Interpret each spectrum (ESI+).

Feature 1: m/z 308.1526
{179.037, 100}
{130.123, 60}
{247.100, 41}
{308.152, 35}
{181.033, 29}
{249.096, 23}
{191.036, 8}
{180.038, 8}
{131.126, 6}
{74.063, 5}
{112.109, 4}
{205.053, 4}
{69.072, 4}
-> C16H22ClN3O, seen as [M+H]+; assigned to Cletoquine, CC(CCCNCCO)Nc1ccnc2cc(Cl)ccc12. Likely class: Quinolines and derivatives. Estimated probability 0.99. Retention 1.7 min.
Structure candidates for C16H22ClN3O [M+H]+, most likely first: Cletoquine, CC(CCCNCCO)Nc1ccnc2cc(Cl)ccc12 0.99 | not listed 0.01

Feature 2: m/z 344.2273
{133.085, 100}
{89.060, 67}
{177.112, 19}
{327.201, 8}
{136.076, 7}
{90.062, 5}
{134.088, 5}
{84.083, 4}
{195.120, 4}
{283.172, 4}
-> C14H30O8, seen as [M+NH4]+; assigned to heptaethylene glycol, OCCOCCOCCOCCOCCOCCOCCO. Likely class: Organooxygen compounds. Estimated probability 0.95. Retention 2.6 min.
Structure candidates for C14H30O8 [M+NH4]+, most likely first: heptaethylene glycol, OCCOCCOCCOCCOCCOCCOCCO 0.95 | not listed 0.05

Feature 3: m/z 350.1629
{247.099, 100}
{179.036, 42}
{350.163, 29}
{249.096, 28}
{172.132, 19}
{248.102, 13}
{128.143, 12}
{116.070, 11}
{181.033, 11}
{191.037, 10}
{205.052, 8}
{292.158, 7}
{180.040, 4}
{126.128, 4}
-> Peaks explained: 247.099 C14H16ClN2+, 191.037 C10H8ClN2+, 179.036 C9H8ClN2+, 172.132 C9H18NO2+, 128.143 C8H18N+, 116.070 C5H10NO2+. C18H25ClN3O2+; most likely C18H24ClN3O2 as [M+H]+. No structure assigned. Likely class: Quinolines and derivatives. Estimated probability 0.99. Retention 2.7 min.
Structure candidates for C18H24ClN3O2 [M+H]+, most likely first: CCN(CCCC(C)Nc1ccnc2cc(Cl)ccc12)CC(=O)O (in silico) 0.22 | not listed 0.78

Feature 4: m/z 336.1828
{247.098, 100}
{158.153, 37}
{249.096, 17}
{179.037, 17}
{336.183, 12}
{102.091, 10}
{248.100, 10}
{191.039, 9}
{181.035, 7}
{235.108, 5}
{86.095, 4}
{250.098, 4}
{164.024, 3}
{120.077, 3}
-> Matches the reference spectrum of Hydroxychloroquine. Formula C18H26ClN3O, ion [M+H]+, structure CCN(CCO)CCCC(C)Nc1ccnc2cc(Cl)ccc12. Isomers are not excluded. Compound class: Organoheterocyclic compounds > Quinolines and derivatives. Retention 2.7 min.

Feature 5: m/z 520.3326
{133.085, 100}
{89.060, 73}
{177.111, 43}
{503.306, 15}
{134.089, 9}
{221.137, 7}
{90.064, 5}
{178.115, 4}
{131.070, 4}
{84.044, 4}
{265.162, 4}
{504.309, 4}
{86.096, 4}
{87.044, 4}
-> [M+NH4]+, C22H46O12, OCCOCCOCCOCCOCCOCCOCCOCCOCCOCCOCCO, undecaethylene glycol [level 2] Regioisomers cannot be ruled out by MS2. Class: Organic oxygen compounds > Organooxygen compounds. Retention 3.2 min.

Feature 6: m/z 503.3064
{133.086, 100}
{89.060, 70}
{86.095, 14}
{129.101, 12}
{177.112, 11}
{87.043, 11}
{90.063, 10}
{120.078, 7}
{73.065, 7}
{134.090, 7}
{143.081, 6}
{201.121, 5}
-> Peaks explained: 177.112 C8H17O4+, 89.060 C4H9O2+, 87.043 C4H7O2+. [M+H]+ of undecaethylene glycol (C22H46O12); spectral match. OCCOCCOCCOCCOCCOCCOCCOCCOCCOCCOCCO No standard was run, so an isomer is possible. Belongs to Organic oxygen compounds / Organooxygen compounds. Retention 3.3 min.

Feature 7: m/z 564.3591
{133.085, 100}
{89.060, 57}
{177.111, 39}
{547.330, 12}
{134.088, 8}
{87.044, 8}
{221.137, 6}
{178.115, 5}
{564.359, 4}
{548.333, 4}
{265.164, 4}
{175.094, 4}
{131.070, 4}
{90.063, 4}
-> Losses: H3N (ammonia) to 547.330. C24H50O13, seen as [M+NH4]+. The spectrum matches dodecaethylene glycol, O(CCO)CCOCCOCCOCCOCCOCCOCCOCCOCCOCCOCCO (MSI level 2). Compound class: Organooxygen compounds. Retention 3.4 min.

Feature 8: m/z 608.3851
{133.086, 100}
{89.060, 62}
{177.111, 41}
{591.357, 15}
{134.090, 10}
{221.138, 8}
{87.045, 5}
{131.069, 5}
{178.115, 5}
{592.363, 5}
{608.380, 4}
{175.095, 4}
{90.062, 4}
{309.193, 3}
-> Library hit: HO-PEG13-OH; C26H54O14; [M+NH4]+; OCCOCCOCCOCCOCCOCCOCCOCCOCCOCCOCCOCCOCCO. A positional isomer or stereoisomer could give the same spectrum. Retention 3.4 min.

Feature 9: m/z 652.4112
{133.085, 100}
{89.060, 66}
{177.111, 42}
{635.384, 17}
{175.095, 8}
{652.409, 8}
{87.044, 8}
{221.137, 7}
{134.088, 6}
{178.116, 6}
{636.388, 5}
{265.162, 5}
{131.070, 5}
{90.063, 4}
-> Formula C28H58O15, ion [M+NH4]+. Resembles HO-PEG14-OH (C(COCCOCCOCCOCCOCCOCCOCCOCCOCCO)OCCOCCOCCOCCO) but not peak for peak; possibly an isomer. Retention 3.5 min.

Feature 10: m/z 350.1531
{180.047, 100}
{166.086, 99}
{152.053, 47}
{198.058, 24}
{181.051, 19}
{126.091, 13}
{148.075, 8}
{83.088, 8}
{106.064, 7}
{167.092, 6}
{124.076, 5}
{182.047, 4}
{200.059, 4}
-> Level 4: C17H23N3O3S | [M+H]+. Retention 4.4 min.

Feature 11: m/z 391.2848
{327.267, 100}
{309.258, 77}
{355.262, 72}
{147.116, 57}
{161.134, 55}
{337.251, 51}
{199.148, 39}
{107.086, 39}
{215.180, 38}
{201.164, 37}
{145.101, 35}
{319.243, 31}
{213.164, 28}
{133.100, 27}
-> The precursor loses H4O2 (two waters) to 355.262. Level 2: 12-Ketolithocholic acid | C24H38O4 | [M+H]+ | CC(CCC(=O)O)C1CCC2C3CCC4CC(O)CCC4(C)C3CC(=O)C12C Regioisomers cannot be ruled out by MS2. Class: Steroids and steroid derivatives. Retention 5.5 min.

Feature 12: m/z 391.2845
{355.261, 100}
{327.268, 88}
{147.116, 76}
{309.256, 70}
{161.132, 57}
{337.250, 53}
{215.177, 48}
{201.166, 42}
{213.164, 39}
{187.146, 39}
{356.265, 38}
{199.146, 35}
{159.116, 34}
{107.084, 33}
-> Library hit: 12-Ketolithocholic acid; C24H38O4; [M+H]+; CC(CCC(=O)O)C1CCC2C3CCC4CC(O)CCC4(C)C3CC(=O)C12C. No standard was run, so an isomer is possible. (Lipids and lipid-like molecules / Steroids and steroid derivatives). Retention 5.5 min.

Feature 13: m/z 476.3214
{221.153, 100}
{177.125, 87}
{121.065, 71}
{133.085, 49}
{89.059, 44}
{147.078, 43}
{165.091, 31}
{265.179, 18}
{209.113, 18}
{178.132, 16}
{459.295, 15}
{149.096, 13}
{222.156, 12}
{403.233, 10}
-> C24H46NO8+; most likely C24H42O8 as [M+NH4]+. No structure assigned. Likely class: Benzene and substituted derivatives. Estimated probability 0.98. Retention 5.5 min.
Structure candidates for C24H42O8 [M+NH4]+, most likely first: CC(C)(C)c1ccc(OCCOCCOCCOCCOCCOCCOCCO)cc1 (in silico) 0.20 | not listed 0.80

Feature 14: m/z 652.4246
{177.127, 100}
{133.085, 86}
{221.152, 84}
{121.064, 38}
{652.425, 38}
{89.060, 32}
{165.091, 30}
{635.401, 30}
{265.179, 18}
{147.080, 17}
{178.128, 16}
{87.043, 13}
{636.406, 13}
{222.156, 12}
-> C32H62NO12+; most likely C32H58O12 as [M+NH4]+. No structure assigned. Likely class: Benzene and substituted derivatives. Estimated probability 0.91. Retention 5.6 min.
Structure candidates for C32H58O12 [M+NH4]+, most likely first: CC(C)(C)c1ccc(OCCOCCOCCOCCOCCOCCOCCOCCOCCOCCOCCO)cc1 (in silico) 0.22 | not listed 0.78

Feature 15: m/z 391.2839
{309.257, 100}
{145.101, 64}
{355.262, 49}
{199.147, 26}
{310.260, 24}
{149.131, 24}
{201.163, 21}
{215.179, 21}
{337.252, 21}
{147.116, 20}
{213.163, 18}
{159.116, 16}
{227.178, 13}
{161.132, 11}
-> Neutral losses: H4O2 (two waters) to 355.262. [M+H]+, C24H38O4, CC(CCC(=O)O)C1CCC2C3CCC4CC(O)CCC4(C)C3CC(=O)C12C, 12-Ketolithocholic acid [level 2]. (Lipids and lipid-like molecules > Steroids and steroid derivatives). Retention 5.6 min.

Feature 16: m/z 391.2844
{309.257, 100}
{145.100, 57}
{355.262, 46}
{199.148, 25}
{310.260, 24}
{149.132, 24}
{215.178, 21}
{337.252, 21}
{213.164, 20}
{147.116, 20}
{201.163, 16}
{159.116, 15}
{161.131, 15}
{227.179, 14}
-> The precursor loses H4O2 (two waters) to 355.262. Putatively 12-Ketolithocholic acid (C24H38O4, [M+H]+): CC(CCC(=O)O)C1CCC2C3CCC4CC(O)CCC4(C)C3CC(=O)C12C A positional isomer or stereoisomer could give the same spectrum. Compound class: Lipids and lipid-like molecules / Steroids and steroid derivatives. Retention 5.6 min.

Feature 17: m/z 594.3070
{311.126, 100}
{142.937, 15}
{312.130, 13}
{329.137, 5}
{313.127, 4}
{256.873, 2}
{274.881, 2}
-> No confident match or formula. Retention 6.0 min.

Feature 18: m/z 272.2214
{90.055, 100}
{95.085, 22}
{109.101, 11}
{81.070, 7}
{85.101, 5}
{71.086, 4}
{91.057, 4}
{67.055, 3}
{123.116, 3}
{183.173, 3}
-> Fragments: 109.101 C8H13+, 95.085 C7H11+, 90.055 C3H8NO2+. The ion is C15H30NO3+. Likely class: Carboxylic acids and derivatives. Estimated probability 1.00. Retention 6.2 min.

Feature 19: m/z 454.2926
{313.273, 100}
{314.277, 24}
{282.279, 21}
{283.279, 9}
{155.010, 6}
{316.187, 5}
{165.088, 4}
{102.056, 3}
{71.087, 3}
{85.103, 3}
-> [M+H]+ of LPE 16:0, C21H44NO7P (rule-based lipid annotation). Retention 6.5 min.

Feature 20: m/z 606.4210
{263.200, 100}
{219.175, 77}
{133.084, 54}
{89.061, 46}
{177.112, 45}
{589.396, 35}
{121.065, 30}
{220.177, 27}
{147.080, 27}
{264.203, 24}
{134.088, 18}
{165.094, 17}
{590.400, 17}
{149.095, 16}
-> C31H60NO10+; most likely C31H56O10 as [M+NH4]+. No structure assigned. Estimated probability 0.95. Retention 6.5 min.
Structure candidates for C31H56O10 [M+NH4]+, most likely first: CCCCCCCc1ccc(OCCOCCOCCOCCOCCOCCOCCOCCOCCO)cc1 (in silico) 0.11 | CC(C)CC(C)(C)c1ccc(OCCOCCOCCOCCOCCOCCOCCOCCOCCO)cc1 (in silico) 0.06 | not listed 0.83

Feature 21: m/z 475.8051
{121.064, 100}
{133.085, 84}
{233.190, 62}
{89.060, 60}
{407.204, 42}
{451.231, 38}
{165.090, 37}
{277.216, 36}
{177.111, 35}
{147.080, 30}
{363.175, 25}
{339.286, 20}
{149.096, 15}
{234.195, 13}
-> No confident match or formula. Retention 6.5 min.

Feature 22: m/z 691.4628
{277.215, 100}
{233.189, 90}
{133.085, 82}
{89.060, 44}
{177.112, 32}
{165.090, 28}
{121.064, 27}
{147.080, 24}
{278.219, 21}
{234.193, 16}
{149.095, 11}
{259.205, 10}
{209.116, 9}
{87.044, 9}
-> Fragment formulas: 277.215 C18H29O2+, 233.189 C16H25O+, 89.060 C4H9O2+. The ion is C36H67O12+. Estimated probability 0.92. Retention 6.6 min.

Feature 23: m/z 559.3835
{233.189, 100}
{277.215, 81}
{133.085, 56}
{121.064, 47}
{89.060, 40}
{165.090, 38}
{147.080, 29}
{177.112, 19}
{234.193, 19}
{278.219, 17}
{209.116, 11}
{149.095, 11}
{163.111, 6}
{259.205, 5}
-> Main product ions: 277.215 C18H29O2+, 233.189 C16H25O+, 121.064 C8H9O+, 89.060 C4H9O2+. C30H55O9+; most likely C30H54O9 as [M+H]+. No structure assigned. Estimated probability 0.93. Retention 6.6 min.
Structure candidates for C30H54O9 [M+H]+, most likely first: Anapoe-X-114, CC(C)(C)CC(C)(C)c1ccc(OCCOCCOCCOCCOCCOCCOCCOCCO)cc1 0.38 | CCCCCCCCc1ccc(OCCOCCOCCOCCOCCOCCOCCOCCO)cc1 0.15 | not listed 0.47

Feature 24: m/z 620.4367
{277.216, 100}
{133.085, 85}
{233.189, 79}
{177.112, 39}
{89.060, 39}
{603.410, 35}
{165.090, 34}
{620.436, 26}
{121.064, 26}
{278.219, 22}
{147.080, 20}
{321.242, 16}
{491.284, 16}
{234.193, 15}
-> Peaks explained: 277.216 C18H29O2+, 233.189 C16H25O+. C32H62NO10+; most likely C32H58O10 as [M+NH4]+. No structure assigned. Likely class: Benzene and substituted derivatives. Estimated probability 0.97. Retention 6.7 min.
Structure candidates for C32H58O10 [M+NH4]+, most likely first: Igepal CA, CC(C)(C)CC(C)(C)c1ccc(OCCOCCOCCOCCOCCOCCOCCOCCOCCO)cc1 0.44 | CCCCCCCCc1ccc(OCCOCCOCCOCCOCCOCCOCCOCCOCCO)cc1 0.14 | not listed 0.42

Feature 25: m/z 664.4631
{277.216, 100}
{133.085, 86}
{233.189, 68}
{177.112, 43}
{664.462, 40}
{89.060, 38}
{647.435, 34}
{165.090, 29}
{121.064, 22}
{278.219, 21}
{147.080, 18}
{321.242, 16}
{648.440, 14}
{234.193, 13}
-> C34H66NO11+; most likely C34H62O11 as [M+NH4]+. No structure assigned. Estimated probability 0.95. Retention 6.7 min.
Structure candidates for C34H62O11 [M+NH4]+, most likely first: Oxtoxynol-10, CC(C)(C)CC(C)(C)c1ccc(OCCOCCOCCOCCOCCOCCOCCOCCOCCOCCO)cc1 0.47 | CCCCCCCCc1ccc(OCCOCCOCCOCCOCCOCCOCCOCCOCCOCCO)cc1 0.09 | CCCCCC(C)(C)c1ccc(OCCOCCOCCOCCOCCOCCOCCOCCOCCOCCO)cc1 0.03 | not listed 0.41

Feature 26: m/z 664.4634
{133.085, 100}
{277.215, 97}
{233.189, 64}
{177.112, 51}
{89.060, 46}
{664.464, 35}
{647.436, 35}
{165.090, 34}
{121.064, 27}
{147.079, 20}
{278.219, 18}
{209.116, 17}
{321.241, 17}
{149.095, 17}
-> Main product ions: 277.215 C18H29O2+, 233.189 C16H25O+. C34H66NO11+; most likely C34H62O11 as [M+NH4]+. No structure assigned. Estimated probability 0.95. Retention 6.8 min.
Structure candidates for C34H62O11 [M+NH4]+, most likely first: Oxtoxynol-10, CC(C)(C)CC(C)(C)c1ccc(OCCOCCOCCOCCOCCOCCOCCOCCOCCOCCO)cc1 0.47 | CCCCCCCCc1ccc(OCCOCCOCCOCCOCCOCCOCCOCCOCCOCCO)cc1 0.09 | CCCCCC(C)(C)c1ccc(OCCOCCOCCOCCOCCOCCOCCOCCOCCOCCO)cc1 0.03 | not listed 0.41

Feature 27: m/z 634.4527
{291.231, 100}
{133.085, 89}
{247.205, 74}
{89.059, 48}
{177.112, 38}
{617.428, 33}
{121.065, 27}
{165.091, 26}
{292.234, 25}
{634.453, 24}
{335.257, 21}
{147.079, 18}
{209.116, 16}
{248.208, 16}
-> Formula C33H60O10, ion [M+NH4]+. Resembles Nonoxynol-9 (CCCCCCCCCc1ccc(OCCOCCOCCOCCOCCOCCOCCOCCOCCO)cc1) but not peak for peak; possibly an isomer. Class: Benzenoids > Phenol ethers. Retention 7.0 min.

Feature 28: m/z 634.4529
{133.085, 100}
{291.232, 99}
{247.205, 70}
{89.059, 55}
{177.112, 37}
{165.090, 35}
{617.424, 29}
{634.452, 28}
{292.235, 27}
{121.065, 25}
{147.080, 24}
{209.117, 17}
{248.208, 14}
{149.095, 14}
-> [M+NH4]+ of C33H60O10. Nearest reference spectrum Nonoxynol-9, CCCCCCCCCc1ccc(OCCOCCOCCOCCOCCOCCOCCOCCOCCO)cc1; the fit is partial, so an isomer is as likely. Class: Phenol ethers. Retention 7.0 min.

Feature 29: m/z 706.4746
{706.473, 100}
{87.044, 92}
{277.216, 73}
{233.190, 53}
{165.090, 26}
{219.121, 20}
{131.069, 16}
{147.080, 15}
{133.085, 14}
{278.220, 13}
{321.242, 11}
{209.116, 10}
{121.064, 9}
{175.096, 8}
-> C36H68NO12+; most likely C36H64O12 as [M+NH4]+. No structure assigned. Estimated probability 0.98. Retention 7.1 min.
Structure candidates for C36H64O12 [M+NH4]+, most likely first: CCCCCCCCc1ccc(OCCOCCOCCOCCOCCOCCOCCOCCOCCOCCOC(C)=O)cc1 0.20 | CC(=O)OCCOCCOCCOCCOCCOCCOCCOCCOCCOCCOc1ccc(C(C)(C)CC(C)(C)C)cc1 (in silico) 0.13 | not listed 0.67

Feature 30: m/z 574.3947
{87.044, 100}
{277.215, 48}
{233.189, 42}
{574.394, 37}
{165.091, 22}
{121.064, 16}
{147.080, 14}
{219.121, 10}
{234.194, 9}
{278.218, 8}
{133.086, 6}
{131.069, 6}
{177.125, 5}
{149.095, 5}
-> C30H56NO9+; most likely C30H52O9 as [M+NH4]+. No structure assigned. Estimated probability 0.98. Retention 7.2 min.
Structure candidates for C30H52O9 [M+NH4]+, most likely first: CC(=O)OCCOCCOCCOCCOCCOCCOCCOc1ccc(C(C)(C)CC(C)(C)C)cc1 (in silico) 0.18 | CCCCCCCCc1ccc(OCCOCCOCCOCCOCCOCCOCCOC(C)=O)cc1 0.17 | CCCCCCCCc1ccc(OCCOCCOCCOCCOCCOCCOCCOCC=O)cc1 0.04 | not listed 0.61

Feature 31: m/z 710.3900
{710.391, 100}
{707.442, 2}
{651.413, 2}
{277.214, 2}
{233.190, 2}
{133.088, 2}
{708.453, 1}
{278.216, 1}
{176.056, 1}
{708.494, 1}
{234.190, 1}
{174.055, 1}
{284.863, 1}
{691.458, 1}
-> Unknown. Retention 7.3 min.

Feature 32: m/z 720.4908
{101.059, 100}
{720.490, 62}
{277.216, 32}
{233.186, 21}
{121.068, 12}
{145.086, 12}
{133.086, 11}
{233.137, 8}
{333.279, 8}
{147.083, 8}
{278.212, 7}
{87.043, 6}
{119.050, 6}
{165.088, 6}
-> C37H70NO12+; most likely C37H66O12 as [M+NH4]+. No structure assigned. Estimated probability 0.98. Retention 7.4 min.
Structure candidates for C37H66O12 [M+NH4]+, most likely first: CCCCCCCCc1ccc(OCCOCCOCCOCCOCCOCCOCCOCCOCCOCCOC(=O)CC)cc1 (in silico) 0.16 | CCC(=O)OCCOCCOCCOCCOCCOCCOCCOCCOCCOCCOc1ccc(C(C)(C)CC(C)(C)C)cc1 (in silico) 0.06 | CCCCCCCCc1ccc(OCCOCCOCCOCCOCCOCCOCCOCCOCCOCCC(=O)OCC)cc1 0.05 | not listed 0.73

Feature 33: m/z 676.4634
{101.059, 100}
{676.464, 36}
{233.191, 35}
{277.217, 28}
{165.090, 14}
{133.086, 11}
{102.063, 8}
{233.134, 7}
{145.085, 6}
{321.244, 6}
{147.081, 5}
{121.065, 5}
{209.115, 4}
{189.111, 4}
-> Fragments: 165.090 C10H13O2+, 147.081 C10H11O+, 145.085 C7H13O3+, 101.059 C5H9O2+. C35H66NO11+; most likely C35H62O11 as [M+NH4]+. No structure assigned. Likely class: Benzene and substituted derivatives. Estimated probability 0.98. Retention 7.4 min.
Structure candidates for C35H62O11 [M+NH4]+, most likely first: CCC(=O)OCCOCCOCCOCCOCCOCCOCCOCCOCCOc1ccc(C(C)(C)CC(C)(C)C)cc1 (in silico) 0.11 | not listed 0.89

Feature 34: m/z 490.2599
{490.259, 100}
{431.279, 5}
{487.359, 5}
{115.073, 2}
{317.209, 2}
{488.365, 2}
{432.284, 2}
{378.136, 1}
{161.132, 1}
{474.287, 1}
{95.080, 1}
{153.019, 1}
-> No confident match or formula. Retention 7.5 min.

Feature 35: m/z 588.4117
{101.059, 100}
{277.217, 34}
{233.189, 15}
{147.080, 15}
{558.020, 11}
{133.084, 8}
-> C31H58NO9+; most likely C31H54O9 as [M+NH4]+. No structure assigned. Estimated probability 0.97. Retention 7.5 min.
Structure candidates for C31H54O9 [M+NH4]+, most likely first: CCCCCCCCc1ccc(OCCOCCOCCOCCOCCOCCOCCOC(=O)CC)cc1 (in silico) 0.18 | CCCCCCCCc1ccc(OCCOCCOCCOCCOCCOCCOCCC(=O)OCC)cc1 0.05 | CCC(=O)OCCOCCOCCOCCOCCOCCOCCOc1ccc(C(C)(C)CC(C)(C)C)cc1 (in silico) 0.03 | not listed 0.74

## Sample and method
Species: Homo sapiens
Mass spectrometer: maXis
Preparation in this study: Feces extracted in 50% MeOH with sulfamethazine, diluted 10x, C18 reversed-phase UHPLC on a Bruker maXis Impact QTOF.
Sample: extract: 50% methanol; clinical group: HIV infection with opioid and methamphetamine addiction; method: C18 RP-UHPLC, Bruker maXis Impact; material: feces; treatment: with buffer
Project: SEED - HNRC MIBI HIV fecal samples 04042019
Tags: CMI, SEED, HIV, fecal, Human
